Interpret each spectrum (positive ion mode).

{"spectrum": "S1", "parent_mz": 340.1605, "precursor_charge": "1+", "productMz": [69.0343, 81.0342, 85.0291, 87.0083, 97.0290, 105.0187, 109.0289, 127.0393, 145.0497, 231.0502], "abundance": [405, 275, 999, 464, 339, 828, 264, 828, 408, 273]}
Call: C13H26NO9+; most likely C13H22O9 as [M+NH4]+. No structure assigned. Estimated probability 0.98. Collision energy 27.5.
Fragment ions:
  145.0497: C6H9O4+
  127.0393: C6H7O3+
  109.0289: C6H5O2+
  105.0187: C3H5O4+
  97.0290: C5H5O2+
  87.0083: C3H3O3+
  85.0291: C4H5O2+
  81.0342: C5H5O+
  69.0343: C4H5O+
Ranked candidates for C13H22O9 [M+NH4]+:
  CCCCOC1OC(COC(=O)CC(=O)O)C(O)C(O)C1O (in silico), p=0.11
  CC(C)COC1OC(COC(=O)CC(=O)O)C(O)C(O)C1O (in silico), p=0.03
  something else, p=0.86

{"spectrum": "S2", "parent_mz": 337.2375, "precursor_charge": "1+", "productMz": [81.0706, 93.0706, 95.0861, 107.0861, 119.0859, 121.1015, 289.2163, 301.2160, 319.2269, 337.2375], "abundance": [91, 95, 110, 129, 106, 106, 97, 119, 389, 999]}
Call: Composition C20H33O4+; not identified further. Estimated probability 1.00. Collision energy 27.5.
Fragment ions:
  337.2375: C20H33O4+ (precursor)
  319.2269: C20H31O3+
  289.2163: C19H29O2+
  121.1015: C9H13+
  119.0859: C9H11+
  107.0861: C8H11+
  95.0861: C7H11+
  93.0706: C7H9+
  81.0706: C6H9+

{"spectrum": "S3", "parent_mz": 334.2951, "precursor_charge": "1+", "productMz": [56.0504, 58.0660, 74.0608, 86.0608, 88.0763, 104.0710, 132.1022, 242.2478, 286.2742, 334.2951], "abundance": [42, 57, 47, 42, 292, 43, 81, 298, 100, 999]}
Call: C18H40NO4+; most likely C18H39NO4 as [M+H]+. No structure assigned. Estimated probability 0.93. Collision energy 27.5.
Fragment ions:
  334.2951: C18H40NO4+ (precursor)
  286.2742: C17H36NO2+
  242.2478: C15H32NO+
  132.1022: C6H14NO2+
  104.0710: C4H10NO2+
  88.0763: C4H10NO+
  86.0608: C4H8NO+
  74.0608: C3H8NO+
  58.0660: C3H8N+
  56.0504: C3H6N+
Ranked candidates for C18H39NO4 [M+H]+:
  CCCCCCCCCCCC[N+]([O-])(CCO)CCOCCO (in silico), p=0.12
  3-[2,3-dihydroxypropyl(dodecyl)amino]propane-1,2-diol, CCCCCCCCCCCCN(CC(O)CO)CC(O)CO, p=0.11
  something else, p=0.77

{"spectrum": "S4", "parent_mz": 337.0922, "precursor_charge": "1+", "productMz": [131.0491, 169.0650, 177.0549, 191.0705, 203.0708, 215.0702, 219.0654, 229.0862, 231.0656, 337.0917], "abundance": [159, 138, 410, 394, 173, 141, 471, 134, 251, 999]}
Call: Ion C16H17O8+; neutral C16H16O8, RDBE 9; structure open. Collision energy 27.5.
Fragment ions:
  337.0917: C16H17O8+ (precursor)
  231.0656: C13H11O4+
  229.0862: C14H13O3+
  219.0654: C12H11O4+
  215.0702: C13H11O3+
  203.0708: C12H11O3+
  191.0705: C11H11O3+
  177.0549: C10H9O3+
  169.0650: C12H9O+
  131.0491: C9H7O+

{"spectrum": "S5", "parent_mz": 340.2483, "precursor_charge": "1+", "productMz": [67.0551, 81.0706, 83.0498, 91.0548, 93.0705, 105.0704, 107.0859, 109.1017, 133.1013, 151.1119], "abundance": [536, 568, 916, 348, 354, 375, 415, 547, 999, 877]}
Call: Composition C19H34NO4+; not identified further. Estimated probability 1.00. Collision energy 27.5.
Fragment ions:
  151.1119: C10H15O+
  133.1013: C10H13+
  109.1017: C8H13+
  107.0859: C8H11+
  105.0704: C8H9+
  93.0705: C7H9+
  91.0548: C7H7+
  83.0498: C5H7O+
  81.0706: C6H9+
  67.0551: C5H7+

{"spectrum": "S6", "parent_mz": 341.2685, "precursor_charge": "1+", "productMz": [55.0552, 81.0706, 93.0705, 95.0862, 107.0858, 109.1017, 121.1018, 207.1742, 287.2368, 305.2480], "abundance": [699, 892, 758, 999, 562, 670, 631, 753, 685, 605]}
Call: C20H37O4+; most likely C20H36O4 as [M+H]+. No structure assigned. Estimated probability 0.84. Collision energy 27.5.
Fragment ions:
  305.2480: C20H33O2+
  207.1742: C14H23O+
  121.1018: C9H13+
  109.1017: C8H13+
  107.0858: C8H11+
  95.0862: C7H11+
  93.0705: C7H9+
  81.0706: C6H9+
  55.0552: C4H7+

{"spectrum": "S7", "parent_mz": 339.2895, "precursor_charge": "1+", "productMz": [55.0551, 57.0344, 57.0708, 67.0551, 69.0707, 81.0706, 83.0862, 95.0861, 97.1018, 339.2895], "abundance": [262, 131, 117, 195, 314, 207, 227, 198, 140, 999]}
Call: C21H39O3+; most likely C21H40O4 as [M+H-H2O]+. No structure assigned. Class: Glycerolipids. Estimated probability 0.98. Collision energy 27.5.
Fragment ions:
  339.2895: C21H39O3+ (precursor)
  97.1018: C7H13+
  95.0861: C7H11+
  83.0862: C6H11+
  81.0706: C6H9+
  69.0707: C5H9+
  67.0551: C5H7+
  57.0708: C4H9+
  57.0344: C3H5O+
  55.0551: C4H7+

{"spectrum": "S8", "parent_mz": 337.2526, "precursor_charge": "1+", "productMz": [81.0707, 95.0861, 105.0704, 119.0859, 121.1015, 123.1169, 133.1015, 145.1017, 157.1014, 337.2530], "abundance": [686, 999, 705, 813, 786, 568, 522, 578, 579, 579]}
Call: Tentative composition C24H33O+. Estimated probability 0.77. Collision energy 27.5.
Fragment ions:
  337.2530: C24H33O+ (precursor)
  157.1014: C12H13+
  145.1017: C11H13+
  133.1015: C10H13+
  123.1169: C9H15+
  121.1015: C9H13+
  119.0859: C9H11+
  105.0704: C8H9+
  95.0861: C7H11+
  81.0707: C6H9+

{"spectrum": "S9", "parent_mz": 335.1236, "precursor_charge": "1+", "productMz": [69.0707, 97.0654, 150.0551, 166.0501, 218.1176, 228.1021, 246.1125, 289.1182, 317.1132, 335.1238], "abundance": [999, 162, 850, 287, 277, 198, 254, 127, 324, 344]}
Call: Composition C16H19N2O6+; not identified further. Estimated probability 0.95. Collision energy 27.5.
Fragment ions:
  335.1238: C16H19N2O6+ (precursor)
  246.1125: C14H16NO3+
  228.1021: C14H14NO2+
  218.1176: C13H16NO2+
  166.0501: C8H8NO3+
  150.0551: C8H8NO2+
  97.0654: C6H9O+
  69.0707: C5H9+

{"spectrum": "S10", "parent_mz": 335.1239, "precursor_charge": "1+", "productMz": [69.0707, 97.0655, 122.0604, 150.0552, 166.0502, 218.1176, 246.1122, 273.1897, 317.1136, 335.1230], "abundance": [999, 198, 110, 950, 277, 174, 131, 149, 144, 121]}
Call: Composition C16H19N2O6+; not identified further. Estimated probability 0.95. Collision energy 27.5.
Fragment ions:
  335.1230: C16H19N2O6+ (precursor)
  317.1136: C16H17N2O5+
  218.1176: C13H16NO2+
  166.0502: C8H8NO3+
  150.0552: C8H8NO2+
  122.0604: C7H8NO+
  97.0655: C6H9O+
  69.0707: C5H9+

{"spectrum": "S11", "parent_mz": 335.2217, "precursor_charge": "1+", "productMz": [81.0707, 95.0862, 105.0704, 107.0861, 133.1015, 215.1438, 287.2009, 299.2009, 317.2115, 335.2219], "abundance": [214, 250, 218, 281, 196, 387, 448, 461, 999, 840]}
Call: Composition C20H31O4+; not identified further. Estimated probability 0.99. Collision energy 27.5.
Fragment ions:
  335.2219: C20H31O4+ (precursor)
  317.2115: C20H29O3+
  299.2009: C20H27O2+
  287.2009: C19H27O2+
  215.1438: C15H19O+
  133.1015: C10H13+
  107.0861: C8H11+
  105.0704: C8H9+
  95.0862: C7H11+
  81.0707: C6H9+

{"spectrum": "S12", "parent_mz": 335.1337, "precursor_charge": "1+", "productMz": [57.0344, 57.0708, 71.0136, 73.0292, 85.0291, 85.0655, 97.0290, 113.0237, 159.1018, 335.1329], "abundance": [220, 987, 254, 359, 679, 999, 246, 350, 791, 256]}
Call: Composition C14H23O9+; not identified further. Estimated probability 0.98. Collision energy 27.5.
Fragment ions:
  335.1329: C14H23O9+ (precursor)
  159.1018: C8H15O3+
  113.0237: C5H5O3+
  97.0290: C5H5O2+
  85.0655: C5H9O+
  85.0291: C4H5O2+
  73.0292: C3H5O2+
  71.0136: C3H3O2+
  57.0708: C4H9+
  57.0344: C3H5O+

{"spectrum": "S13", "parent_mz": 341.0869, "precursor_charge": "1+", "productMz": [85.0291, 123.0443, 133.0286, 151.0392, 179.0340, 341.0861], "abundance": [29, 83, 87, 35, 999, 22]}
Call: [M+H]+ of Esculin (C15H16O9); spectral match. O=c1ccc2cc(OC3OC(CO)C(O)C(O)C3O)c(O)cc2o1 Ambiguous: Cichoriin (O=c1ccc2cc(O)c(OC3OC(CO)C(O)C(O)C3O)cc2o1) fits too. Collision energy 27.5.
Fragment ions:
  341.0861: C15H17O9+ (precursor)
  179.0340: C9H7O4+
  151.0392: C8H7O3+
  133.0286: C8H5O2+
  123.0443: C7H7O2+
  85.0291: C4H5O2+

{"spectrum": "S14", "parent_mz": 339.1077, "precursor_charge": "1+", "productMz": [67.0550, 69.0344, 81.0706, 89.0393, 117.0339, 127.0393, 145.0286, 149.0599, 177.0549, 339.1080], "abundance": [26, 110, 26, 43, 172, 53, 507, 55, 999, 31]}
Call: Composition C16H19O8+; not identified further. Estimated probability 1.00. Collision energy 27.5.
Fragment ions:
  339.1080: C16H19O8+ (precursor)
  177.0549: C10H9O3+
  149.0599: C9H9O2+
  145.0286: C9H5O2+
  127.0393: C6H7O3+
  117.0339: C8H5O+
  89.0393: C7H5+
  69.0344: C4H5O+

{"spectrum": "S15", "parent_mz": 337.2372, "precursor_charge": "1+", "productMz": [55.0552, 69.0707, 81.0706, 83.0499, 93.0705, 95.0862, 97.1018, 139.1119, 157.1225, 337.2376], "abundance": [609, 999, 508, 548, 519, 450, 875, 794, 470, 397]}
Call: Composition C20H33O4+; not identified further. Estimated probability 1.00. Collision energy 27.5.
Fragment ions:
  337.2376: C20H33O4+ (precursor)
  157.1225: C9H17O2+
  139.1119: C9H15O+
  97.1018: C7H13+
  95.0862: C7H11+
  93.0705: C7H9+
  83.0499: C5H7O+
  81.0706: C6H9+
  69.0707: C5H9+
  55.0552: C4H7+

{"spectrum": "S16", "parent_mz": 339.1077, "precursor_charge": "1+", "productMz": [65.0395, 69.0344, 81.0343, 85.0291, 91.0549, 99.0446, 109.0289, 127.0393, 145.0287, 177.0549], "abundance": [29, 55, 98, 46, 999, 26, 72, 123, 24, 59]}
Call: Composition C16H19O8+; not identified further. Estimated probability 1.00. Collision energy 27.5.
Fragment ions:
  177.0549: C10H9O3+
  127.0393: C6H7O3+
  109.0289: C6H5O2+
  91.0549: C7H7+
  85.0291: C4H5O2+
  81.0343: C5H5O+
  69.0344: C4H5O+

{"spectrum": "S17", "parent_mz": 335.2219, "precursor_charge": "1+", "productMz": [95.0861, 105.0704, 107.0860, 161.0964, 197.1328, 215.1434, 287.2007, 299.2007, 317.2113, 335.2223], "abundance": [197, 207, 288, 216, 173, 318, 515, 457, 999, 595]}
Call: C20H31O4+; most likely C20H30O4 as [M+H]+. No structure assigned. Estimated probability 0.84. Collision energy 27.5.
Fragment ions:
  335.2223: C20H31O4+ (precursor)
  317.2113: C20H29O3+
  299.2007: C20H27O2+
  287.2007: C19H27O2+
  215.1434: C15H19O+
  161.0964: C11H13O+
  107.0860: C8H11+
  105.0704: C8H9+
  95.0861: C7H11+
Ranked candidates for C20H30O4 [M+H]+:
  Dongtingnoid G, CC(CO)C1=C2CCC(CO)C3=C(CC2(C)CC1)C(C)C(O)C3=O, p=0.07
  Cyathin S, CC(C)C1=C2C3CC4OC(O)(CC4CO)C3(C)CCC2(C)CC1=O, p=0.04
  something else, p=0.89

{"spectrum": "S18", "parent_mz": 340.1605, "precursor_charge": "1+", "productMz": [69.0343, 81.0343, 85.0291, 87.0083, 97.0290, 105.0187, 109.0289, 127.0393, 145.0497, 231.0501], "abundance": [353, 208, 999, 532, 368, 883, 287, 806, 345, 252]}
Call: C13H26NO9+; most likely C13H22O9 as [M+NH4]+. No structure assigned. Estimated probability 0.99. Collision energy 27.5.
Fragment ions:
  145.0497: C6H9O4+
  127.0393: C6H7O3+
  109.0289: C6H5O2+
  105.0187: C3H5O4+
  97.0290: C5H5O2+
  87.0083: C3H3O3+
  85.0291: C4H5O2+
  81.0343: C5H5O+
  69.0343: C4H5O+
Ranked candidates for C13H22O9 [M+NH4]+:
  CCCCOC1OC(COC(=O)CC(=O)O)C(O)C(O)C1O (in silico), p=0.11
  CC(C)COC1OC(COC(=O)CC(=O)O)C(O)C(O)C1O (in silico), p=0.03
  something else, p=0.86

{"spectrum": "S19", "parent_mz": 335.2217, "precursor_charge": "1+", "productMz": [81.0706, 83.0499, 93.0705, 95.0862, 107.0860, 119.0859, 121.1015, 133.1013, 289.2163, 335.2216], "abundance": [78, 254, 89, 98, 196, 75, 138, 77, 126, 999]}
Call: Level 3: related to the [M+H]+ ion of 5-(1,2,4a,5-tetramethyl-7-oxo-3,4,8,8a-tetrahydro-2H-naphthalen-1-yl)-3-methylpentanoic acid, CC1=CC(=O)CC2C1(C)CCC(C)C2(C)CCC(C)CC(=O)O, with +O -H2 (+13.9793 Da). So [M+H]+ of C20H30O4. Treat the relationship as a lead only. Collision energy 27.5.
Fragment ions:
  335.2216: C20H31O4+ (precursor)
  133.1013: C10H13+
  121.1015: C9H13+
  119.0859: C9H11+
  107.0860: C8H11+
  95.0862: C7H11+
  93.0705: C7H9+
  83.0499: C5H7O+
  81.0706: C6H9+

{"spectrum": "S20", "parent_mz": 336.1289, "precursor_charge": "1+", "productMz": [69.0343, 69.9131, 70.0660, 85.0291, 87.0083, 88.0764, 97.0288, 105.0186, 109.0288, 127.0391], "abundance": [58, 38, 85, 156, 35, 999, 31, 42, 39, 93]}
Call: Tentative composition C13H22NO9+. Estimated probability 0.68. Collision energy 27.5.
Fragment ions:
  127.0391: C6H7O3+
  105.0186: C3H5O4+
  88.0764: C4H10NO+
  85.0291: C4H5O2+
  70.0660: C4H8N+
  69.0343: C4H5O+

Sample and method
Study organism: Canna indica
Instrument: Q Exactive
Study: Reference metabolome of Canna indica, several tissues, redundant spectra removed
